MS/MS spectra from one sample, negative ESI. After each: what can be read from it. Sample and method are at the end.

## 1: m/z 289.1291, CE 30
m/z = 59.0138 | int = 999 | ann = C2H3O2-
m/z = 60.0171 | int = 107
m/z = 204.9744 | int = 82
m/z = 228.9760 | int = 113
-> The ion is C13H21O7-. Another ion of the same compound would help confirm this. (p = 0.92). It comes off at 1241 s.

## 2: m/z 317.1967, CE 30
m/z = 50.0603 | int = 170
m/z = 59.0137 | int = 999 | ann = C2H3O2-
m/z = 99.0452 | int = 639 | ann = C5H7O2-
m/z = 143.0714 | int = 270 | ann = C7H11O3- (loss of C9H18O3)
m/z = 181.1374 | int = 187
-> The ion is C16H29O6-. (p = 0.95). It comes off at 1242 s.

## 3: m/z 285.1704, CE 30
m/z = 59.0137 | int = 999 | ann = C2H3O2-
m/z = 121.0290 | int = 258 | ann = C7H5O2- (loss of C8H20O3)
m/z = 197.8349 | int = 182
-> The ion is C15H25O5-. (p = 0.94). It comes off at 1243 s.

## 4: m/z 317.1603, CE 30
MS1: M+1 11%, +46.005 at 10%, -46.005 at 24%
m/z = 57.0345 | int = 280 | ann = C3H5O-
m/z = 59.0138 | int = 999 | ann = C2H3O2-
m/z = 73.0294 | int = 102 | ann = C3H5O2-
m/z = 87.0086 | int = 370 | ann = C3H3O3-
m/z = 87.0448 | int = 71 | ann = C4H7O2-
m/z = 95.0499 | int = 103 | ann = C6H7O-
m/z = 97.0659 | int = 102 | ann = C6H9O-
m/z = 99.0450 | int = 696 | ann = C5H7O2-
m/z = 101.0251 | int = 41 | ann = C4H5O3-
m/z = 113.0606 | int = 235 | ann = C6H9O2-
m/z = 127.0764 | int = 46 | ann = C7H11O2- (loss of C8H14O5)
m/z = 129.0557 | int = 48 | ann = C6H9O3- (loss of C9H16O4)
m/z = 143.0712 | int = 191 | ann = C7H11O3- (loss of C8H14O4)
m/z = 145.0507 | int = 68 | ann = C6H9O4- (loss of C9H16O3)
m/z = 155.0720 | int = 42 | ann = C8H11O3- (loss of C7H14O4)
m/z = 159.0665 | int = 54 | ann = C7H11O4- (loss of C8H14O3)
m/z = 173.0464 | int = 46 | ann = C7H9O5- (loss of C8H16O2)
m/z = 191.9844 | int = 61
m/z = 226.9864 | int = 198
m/z = 234.9763 | int = 48
m/z = 235.9736 | int = 190
m/z = 257.1038 | int = 87 | ann = C12H17O6- (loss of C3H8O)
m/z = 257.1404 | int = 143
m/z = 259.1197 | int = 69
m/z = 317.1602 | int = 393 | ann = C15H25O7- precursor
-> The ion is C15H25O7-. (p = 0.97). It comes off at 1243 s.

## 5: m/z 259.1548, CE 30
m/z = 59.0139 | int = 614 | ann = C2H3O2-
m/z = 60.0271 | int = 224
m/z = 87.0090 | int = 894 | ann = C3H3O3- (loss of C10H20O2)
m/z = 115.0411 | int = 251
m/z = 121.0297 | int = 999 | ann = C7H5O2- (loss of C6H18O3)
m/z = 197.0821 | int = 234 | ann = C10H13O4- (loss of C3H10O)
m/z = 259.1547 | int = 623 | ann = C13H23O5- precursor
-> The ion is C13H23O5-. (p = 0.99). It comes off at 1243 s.

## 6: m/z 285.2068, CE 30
m/z = 59.0138 | int = 999 | ann = C2H3O2-
m/z = 87.0087 | int = 177 | ann = C3H3O3- (loss of C13H26O)
m/z = 121.0293 | int = 294 | ann = C7H5O2- (loss of C9H24O2)
m/z = 141.8819 | int = 166
m/z = 206.0884 | int = 181
m/z = 225.9793 | int = 203
m/z = 271.2735 | int = 186
m/z = 285.2074 | int = 671 | ann = C16H29O4- precursor
-> The ion is C16H29O4-. (p = 0.99). It comes off at 1244 s.

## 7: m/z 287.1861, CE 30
m/z = 59.0138 | int = 999 | ann = C2H3O2-
m/z = 185.9627 | int = 58
m/z = 203.9731 | int = 118
m/z = 227.9732 | int = 163
-> The ion is C15H27O5-. Another ion of the same compound would help confirm this. (p = 0.91). It comes off at 1244 s.

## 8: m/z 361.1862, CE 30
m/z = 59.0138 | int = 999 | ann = C2H3O2-
m/z = 60.0485 | int = 326
m/z = 65.9984 | int = 285
m/z = 345.9243 | int = 296
-> The ion is C17H29O8-. (p = 0.94). It comes off at 1244 s.

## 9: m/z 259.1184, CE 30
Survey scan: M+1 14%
m/z = 59.0138 | int = 386 | ann = C2H3O2-
m/z = 70.0562 | int = 189
m/z = 87.0086 | int = 424 | ann = C3H3O3- (loss of C9H16O3)
m/z = 121.0291 | int = 999 | ann = C7H5O2- (loss of C5H14O4)
m/z = 259.1190 | int = 751 | ann = C12H19O6- precursor
-> The ion is C12H19O6-. (p = 0.94). It comes off at 1244 s.

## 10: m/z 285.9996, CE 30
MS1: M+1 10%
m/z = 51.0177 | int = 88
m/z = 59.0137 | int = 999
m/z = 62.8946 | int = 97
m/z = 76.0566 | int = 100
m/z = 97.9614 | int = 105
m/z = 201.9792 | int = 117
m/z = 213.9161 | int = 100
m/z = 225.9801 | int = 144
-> No annotation. It comes off at 1246 s.

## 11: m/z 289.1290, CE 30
m/z = 59.0138 | int = 999 | ann = C2H3O2-
m/z = 60.0171 | int = 129
m/z = 186.9634 | int = 64
m/z = 204.9742 | int = 66
m/z = 228.9753 | int = 167
m/z = 229.9823 | int = 52
-> The ion is C13H21O7-. Another ion of the same compound would help confirm this. (p = 0.93). It comes off at 1247 s.

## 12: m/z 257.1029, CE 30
m/z = 87.0092 | int = 999 | ann = C3H3O3- (loss of C9H14O3)
m/z = 97.0661 | int = 860 | ann = C6H9O- (loss of C6H8O5)
-> The ion is C12H17O6-. (p = 0.97). It comes off at 1247 s.

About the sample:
Organism: Caenorhabditis elegans
Instrument: Thermo Orbitrap ID-X Tribrid
Sample metadata: medium: NGM plates with OP50, 51 mM NaCl; genotype: wild type; method: negative mode lipidomics, C18; material: whole worms (day 1 adults); time: day 1 adult; chromatography: Reversed phase; Thermo Accucore Vanquish C18+ UHPLC (100 x 2.1mm, 1.5um)
Study: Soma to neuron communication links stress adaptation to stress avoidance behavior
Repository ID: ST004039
